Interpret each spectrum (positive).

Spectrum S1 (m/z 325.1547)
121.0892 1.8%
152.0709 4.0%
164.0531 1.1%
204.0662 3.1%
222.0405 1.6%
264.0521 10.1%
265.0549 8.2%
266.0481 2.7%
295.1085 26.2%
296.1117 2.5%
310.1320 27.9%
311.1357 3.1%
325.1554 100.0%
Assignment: Not annotated. RT 8.2 min.

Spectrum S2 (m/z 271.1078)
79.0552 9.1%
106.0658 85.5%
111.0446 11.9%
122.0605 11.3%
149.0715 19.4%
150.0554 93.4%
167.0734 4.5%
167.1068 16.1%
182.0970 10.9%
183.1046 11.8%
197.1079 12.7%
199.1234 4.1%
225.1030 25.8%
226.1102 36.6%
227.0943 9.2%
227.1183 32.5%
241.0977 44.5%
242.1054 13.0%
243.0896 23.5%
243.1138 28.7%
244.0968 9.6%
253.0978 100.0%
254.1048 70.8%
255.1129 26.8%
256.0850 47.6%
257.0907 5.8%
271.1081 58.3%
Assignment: Tentative composition C15H15N2O3+. Confidence 0.65. RT 8.5 min.
Peaks:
  m/z 79.0552 C6H7+ loss of C9H8N2O3
  m/z 106.0658 C7H8N+ loss of C8H7NO3
  m/z 111.0446 C6H7O2+ loss of C9H8N2O
  m/z 122.0605 C7H8NO+ loss of C8H7NO2
  m/z 149.0715 C8H9N2O+ loss of C7H6O2
  m/z 150.0554 C8H8NO2+ loss of C7H7NO
  m/z 182.0970 C13H12N+ loss of C2H3NO3
  m/z 183.1046 C13H13N+•
  m/z 197.1079 C13H13N2+ loss of C2H2O3
  m/z 199.1234 C13H15N2+ loss of C2O3
  m/z 225.1030 C14H13N2O+ loss of CH2O2
  m/z 243.0896 C14H13NO3+•
  m/z 243.1138 C14H15N2O2+ loss of CO
  m/z 253.0978 C15H13N2O2+ loss of H2O
  m/z 256.0850 C14H12N2O3+•
  m/z 271.1081 C15H15N2O3+ (precursor)

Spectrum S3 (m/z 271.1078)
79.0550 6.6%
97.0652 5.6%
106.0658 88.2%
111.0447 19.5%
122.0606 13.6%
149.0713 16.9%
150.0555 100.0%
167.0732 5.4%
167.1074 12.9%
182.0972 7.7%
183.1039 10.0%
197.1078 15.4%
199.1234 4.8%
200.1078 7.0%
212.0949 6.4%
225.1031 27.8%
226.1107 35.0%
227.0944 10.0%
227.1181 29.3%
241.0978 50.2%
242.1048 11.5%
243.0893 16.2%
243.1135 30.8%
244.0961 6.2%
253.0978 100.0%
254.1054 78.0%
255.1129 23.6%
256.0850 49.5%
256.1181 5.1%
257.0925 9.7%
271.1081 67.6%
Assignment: Tentative composition C15H15N2O3+. Confidence 0.65. RT 8.5 min.
Peaks:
  m/z 79.0550 C6H7+ loss of C9H8N2O3
  m/z 97.0652 C6H9O+ loss of C9H6N2O2
  m/z 106.0658 C7H8N+ loss of C8H7NO3
  m/z 111.0447 C6H7O2+ loss of C9H8N2O
  m/z 122.0606 C7H8NO+ loss of C8H7NO2
  m/z 149.0713 C8H9N2O+ loss of C7H6O2
  m/z 150.0555 C8H8NO2+ loss of C7H7NO
  m/z 182.0972 C13H12N+ loss of C2H3NO3
  m/z 197.1078 C13H13N2+ loss of C2H2O3
  m/z 199.1234 C13H15N2+ loss of C2O3
  m/z 200.1078 C13H14NO+ loss of C2HNO2
  m/z 225.1031 C14H13N2O+ loss of CH2O2
  m/z 226.1107 C14H14N2O+•
  m/z 241.0978 C14H13N2O2+ loss of CH2O
  m/z 243.1135 C14H15N2O2+ loss of CO
  m/z 253.0978 C15H13N2O2+ loss of H2O
  m/z 256.0850 C14H12N2O3+•
  m/z 271.1081 C15H15N2O3+ (precursor)

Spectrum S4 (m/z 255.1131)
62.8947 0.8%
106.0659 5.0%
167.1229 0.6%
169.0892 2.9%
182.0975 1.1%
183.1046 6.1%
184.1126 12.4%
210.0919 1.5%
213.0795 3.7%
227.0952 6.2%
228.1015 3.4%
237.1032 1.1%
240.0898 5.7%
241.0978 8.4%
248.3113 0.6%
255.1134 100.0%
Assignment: Ion formula C15H15N2O2+; adduct and structure open. Confidence 0.99. RT 8.5 min.
Peaks:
  m/z 106.0659 C7H8N+ loss of C8H7NO2
  m/z 169.0892 C12H11N+•
  m/z 182.0975 C13H12N+ loss of C2H3NO2
  m/z 183.1046 C13H13N+•
  m/z 184.1126 C13H14N+ loss of C2HNO2
  m/z 210.0919 C14H12NO+ loss of CH3NO
  m/z 213.0795 C13H11NO2+•
  m/z 227.0952 C14H13NO2+•
  m/z 237.1032 C15H13N2O+ loss of H2O
  m/z 241.0978 C14H13N2O2+ loss of CH2
  m/z 255.1134 C15H15N2O2+ (precursor)

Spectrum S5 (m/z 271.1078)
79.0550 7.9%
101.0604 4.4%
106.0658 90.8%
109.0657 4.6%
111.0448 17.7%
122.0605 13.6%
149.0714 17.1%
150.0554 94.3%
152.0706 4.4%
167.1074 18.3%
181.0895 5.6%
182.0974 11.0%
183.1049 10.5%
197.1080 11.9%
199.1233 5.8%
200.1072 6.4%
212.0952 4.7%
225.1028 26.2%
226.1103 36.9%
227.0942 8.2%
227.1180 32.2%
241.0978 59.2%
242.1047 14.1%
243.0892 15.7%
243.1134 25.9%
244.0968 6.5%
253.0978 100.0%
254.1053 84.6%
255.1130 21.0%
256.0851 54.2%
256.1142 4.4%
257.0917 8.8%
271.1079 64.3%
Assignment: Tentative composition C15H15N2O3+. Confidence 0.65. RT 8.5 min.
Peaks:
  m/z 79.0550 C6H7+ loss of C9H8N2O3
  m/z 101.0604 C5H9O2+ loss of C10H6N2O
  m/z 106.0658 C7H8N+ loss of C8H7NO3
  m/z 109.0657 C7H9O+ loss of C8H6N2O2
  m/z 111.0448 C6H7O2+ loss of C9H8N2O
  m/z 122.0605 C7H8NO+ loss of C8H7NO2
  m/z 149.0714 C8H9N2O+ loss of C7H6O2
  m/z 150.0554 C8H8NO2+ loss of C7H7NO
  m/z 182.0974 C13H12N+ loss of C2H3NO3
  m/z 183.1049 C13H13N+•
  m/z 197.1080 C13H13N2+ loss of C2H2O3
  m/z 199.1233 C13H15N2+ loss of C2O3
  m/z 225.1028 C14H13N2O+ loss of CH2O2
  m/z 241.0978 C14H13N2O2+ loss of CH2O
  m/z 243.1134 C14H15N2O2+ loss of CO
  m/z 253.0978 C15H13N2O2+ loss of H2O
  m/z 256.0851 C14H12N2O3+•
  m/z 271.1079 C15H15N2O3+ (precursor)

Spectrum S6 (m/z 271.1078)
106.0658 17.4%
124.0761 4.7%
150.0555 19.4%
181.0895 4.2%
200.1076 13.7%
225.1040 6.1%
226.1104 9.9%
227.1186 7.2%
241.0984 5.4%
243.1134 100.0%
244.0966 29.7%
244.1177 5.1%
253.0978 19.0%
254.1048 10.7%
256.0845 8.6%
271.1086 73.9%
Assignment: Tentative composition C15H15N2O3+. Confidence 0.65. RT 8.6 min.
Peaks:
  m/z 106.0658 C7H8N+ loss of C8H7NO3
  m/z 124.0761 C7H10NO+ loss of C8H5NO2
  m/z 150.0555 C8H8NO2+ loss of C7H7NO
  m/z 200.1076 C13H14NO+ loss of C2HNO2
  m/z 225.1040 C14H13N2O+ loss of CH2O2
  m/z 227.1186 C14H15N2O+ loss of CO2
  m/z 241.0984 C14H13N2O2+ loss of CH2O
  m/z 243.1134 C14H15N2O2+ loss of CO
  m/z 253.0978 C15H13N2O2+ loss of H2O
  m/z 271.1086 C15H15N2O3+ (precursor)

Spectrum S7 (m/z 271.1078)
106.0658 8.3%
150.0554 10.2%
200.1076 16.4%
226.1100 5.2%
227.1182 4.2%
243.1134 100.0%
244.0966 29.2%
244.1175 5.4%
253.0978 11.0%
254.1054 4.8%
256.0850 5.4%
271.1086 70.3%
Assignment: Tentative composition C15H15N2O3+. Confidence 0.65. RT 8.6 min.
Peaks:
  m/z 106.0658 C7H8N+ loss of C8H7NO3
  m/z 150.0554 C8H8NO2+ loss of C7H7NO
  m/z 200.1076 C13H14NO+ loss of C2HNO2
  m/z 243.1134 C14H15N2O2+ loss of CO
  m/z 253.0978 C15H13N2O2+ loss of H2O
  m/z 271.1086 C15H15N2O3+ (precursor)

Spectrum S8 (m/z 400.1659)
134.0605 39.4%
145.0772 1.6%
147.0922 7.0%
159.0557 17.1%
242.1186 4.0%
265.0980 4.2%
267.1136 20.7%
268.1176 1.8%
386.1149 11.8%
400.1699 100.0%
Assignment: Ion C24H22N3O3+, likely [M+H]+ of C24H21N3O3; structure open. Confidence 0.94. RT 8.6 min.
Peaks:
  m/z 134.0605 C8H8NO+
  m/z 145.0772 C9H9N2+
  m/z 147.0922 C9H11N2+
  m/z 159.0557 C9H7N2O+
  m/z 242.1186 C15H16NO2+ loss of C9H6N2O
  m/z 265.0980 C16H13N2O2+ loss of C8H9NO
  m/z 267.1136 C16H15N2O2+ loss of C8H7NO
  m/z 400.1699 C24H22N3O3+ (precursor)

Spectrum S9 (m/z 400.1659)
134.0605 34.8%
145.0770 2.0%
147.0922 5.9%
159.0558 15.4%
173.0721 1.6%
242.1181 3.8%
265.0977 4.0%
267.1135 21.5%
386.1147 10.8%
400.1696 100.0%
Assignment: Ion C24H22N3O3+, likely [M+H]+ of C24H21N3O3; structure open. Confidence 0.94. RT 8.6 min.
Peaks:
  m/z 134.0605 C8H8NO+
  m/z 145.0770 C9H9N2+
  m/z 147.0922 C9H11N2+
  m/z 159.0558 C9H7N2O+
  m/z 173.0721 C10H9N2O+
  m/z 267.1135 C16H15N2O2+ loss of C8H7NO
  m/z 400.1696 C24H22N3O3+ (precursor)

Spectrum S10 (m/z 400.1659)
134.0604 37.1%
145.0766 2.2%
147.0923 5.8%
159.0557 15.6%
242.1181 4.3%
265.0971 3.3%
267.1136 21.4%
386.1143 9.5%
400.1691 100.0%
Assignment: Ion C24H22N3O3+, likely [M+H]+ of C24H21N3O3; structure open. Confidence 0.94. RT 8.6 min.
Peaks:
  m/z 134.0604 C8H8NO+
  m/z 145.0766 C9H9N2+
  m/z 147.0923 C9H11N2+
  m/z 159.0557 C9H7N2O+
  m/z 242.1181 C15H16NO2+ loss of C9H6N2O
  m/z 267.1136 C16H15N2O2+ loss of C8H7NO
  m/z 400.1691 C24H22N3O3+ (precursor)

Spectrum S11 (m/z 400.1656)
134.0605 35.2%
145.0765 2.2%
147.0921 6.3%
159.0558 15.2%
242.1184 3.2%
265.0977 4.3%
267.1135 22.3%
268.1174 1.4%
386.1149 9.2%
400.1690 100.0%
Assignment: Ion C24H22N3O3+, likely [M+H]+ of C24H21N3O3; structure open. Confidence 0.94. RT 8.6 min.
Peaks:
  m/z 134.0605 C8H8NO+
  m/z 145.0765 C9H9N2+
  m/z 147.0921 C9H11N2+
  m/z 159.0558 C9H7N2O+
  m/z 242.1184 C15H16NO2+ loss of C9H6N2O
  m/z 267.1135 C16H15N2O2+ loss of C8H7NO
  m/z 400.1690 C24H22N3O3+ (precursor)

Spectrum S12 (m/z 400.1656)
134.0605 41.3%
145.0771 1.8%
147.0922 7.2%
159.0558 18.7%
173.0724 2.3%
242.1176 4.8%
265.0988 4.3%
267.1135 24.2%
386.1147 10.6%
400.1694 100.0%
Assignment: Ion C24H22N3O3+, likely [M+H]+ of C24H21N3O3; structure open. Confidence 0.94. RT 8.6 min.
Peaks:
  m/z 134.0605 C8H8NO+
  m/z 145.0771 C9H9N2+
  m/z 147.0922 C9H11N2+
  m/z 159.0558 C9H7N2O+
  m/z 173.0724 C10H9N2O+
  m/z 265.0988 C16H13N2O2+ loss of C8H9NO
  m/z 267.1135 C16H15N2O2+ loss of C8H7NO
  m/z 400.1694 C24H22N3O3+ (precursor)

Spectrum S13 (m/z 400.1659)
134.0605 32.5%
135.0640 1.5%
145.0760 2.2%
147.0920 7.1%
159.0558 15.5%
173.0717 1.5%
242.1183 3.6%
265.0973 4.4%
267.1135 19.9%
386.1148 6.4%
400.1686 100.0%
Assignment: Ion C24H22N3O3+, likely [M+H]+ of C24H21N3O3; structure open. Confidence 0.94. RT 8.7 min.
Peaks:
  m/z 134.0605 C8H8NO+
  m/z 145.0760 C9H9N2+
  m/z 147.0920 C9H11N2+
  m/z 159.0558 C9H7N2O+
  m/z 173.0717 C10H9N2O+
  m/z 242.1183 C15H16NO2+ loss of C9H6N2O
  m/z 267.1135 C16H15N2O2+ loss of C8H7NO
  m/z 400.1686 C24H22N3O3+ (precursor)

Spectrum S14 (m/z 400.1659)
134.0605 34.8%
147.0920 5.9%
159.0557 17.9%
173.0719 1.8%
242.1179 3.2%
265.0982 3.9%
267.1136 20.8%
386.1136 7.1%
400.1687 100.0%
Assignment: Ion C24H22N3O3+, likely [M+H]+ of C24H21N3O3; structure open. Confidence 0.94. RT 8.7 min.
Peaks:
  m/z 134.0605 C8H8NO+
  m/z 147.0920 C9H11N2+
  m/z 159.0557 C9H7N2O+
  m/z 173.0719 C10H9N2O+
  m/z 265.0982 C16H13N2O2+ loss of C8H9NO
  m/z 267.1136 C16H15N2O2+ loss of C8H7NO
  m/z 400.1687 C24H22N3O3+ (precursor)

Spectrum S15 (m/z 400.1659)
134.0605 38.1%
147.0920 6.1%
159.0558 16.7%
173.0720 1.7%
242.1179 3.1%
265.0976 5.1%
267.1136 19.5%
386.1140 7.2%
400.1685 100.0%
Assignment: Ion C24H22N3O3+, likely [M+H]+ of C24H21N3O3; structure open. Confidence 0.94. RT 8.7 min.
Peaks:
  m/z 134.0605 C8H8NO+
  m/z 147.0920 C9H11N2+
  m/z 159.0558 C9H7N2O+
  m/z 173.0720 C10H9N2O+
  m/z 267.1136 C16H15N2O2+ loss of C8H7NO
  m/z 400.1685 C24H22N3O3+ (precursor)

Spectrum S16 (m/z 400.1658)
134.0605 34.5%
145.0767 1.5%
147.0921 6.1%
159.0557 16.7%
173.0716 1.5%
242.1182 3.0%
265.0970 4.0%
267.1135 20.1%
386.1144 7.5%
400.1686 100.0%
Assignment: Ion C24H22N3O3+, likely [M+H]+ of C24H21N3O3; structure open. Confidence 0.94. RT 8.7 min.
Peaks:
  m/z 134.0605 C8H8NO+
  m/z 145.0767 C9H9N2+
  m/z 147.0921 C9H11N2+
  m/z 159.0557 C9H7N2O+
  m/z 173.0716 C10H9N2O+
  m/z 242.1182 C15H16NO2+ loss of C9H6N2O
  m/z 267.1135 C16H15N2O2+ loss of C8H7NO
  m/z 400.1686 C24H22N3O3+ (precursor)

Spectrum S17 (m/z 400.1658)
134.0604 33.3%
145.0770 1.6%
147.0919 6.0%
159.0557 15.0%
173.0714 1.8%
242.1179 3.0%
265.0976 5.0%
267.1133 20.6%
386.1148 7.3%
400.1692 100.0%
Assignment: Ion C24H22N3O3+, likely [M+H]+ of C24H21N3O3; structure open. Confidence 0.94. RT 8.7 min.
Peaks:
  m/z 134.0604 C8H8NO+
  m/z 145.0770 C9H9N2+
  m/z 147.0919 C9H11N2+
  m/z 159.0557 C9H7N2O+
  m/z 173.0714 C10H9N2O+
  m/z 400.1692 C24H22N3O3+ (precursor)

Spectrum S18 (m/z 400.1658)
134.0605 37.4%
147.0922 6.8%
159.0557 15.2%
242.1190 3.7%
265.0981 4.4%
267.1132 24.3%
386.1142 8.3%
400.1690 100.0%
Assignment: Ion C24H22N3O3+, likely [M+H]+ of C24H21N3O3; structure open. Confidence 0.94. RT 8.7 min.
Peaks:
  m/z 134.0605 C8H8NO+
  m/z 147.0922 C9H11N2+
  m/z 159.0557 C9H7N2O+
  m/z 242.1190 C15H16NO2+ loss of C9H6N2O
  m/z 265.0981 C16H13N2O2+ loss of C8H9NO
  m/z 400.1690 C24H22N3O3+ (precursor)

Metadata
Source given for the study: environmental samples
Sample metadata: method: hydroxyl derivatization
Dataset: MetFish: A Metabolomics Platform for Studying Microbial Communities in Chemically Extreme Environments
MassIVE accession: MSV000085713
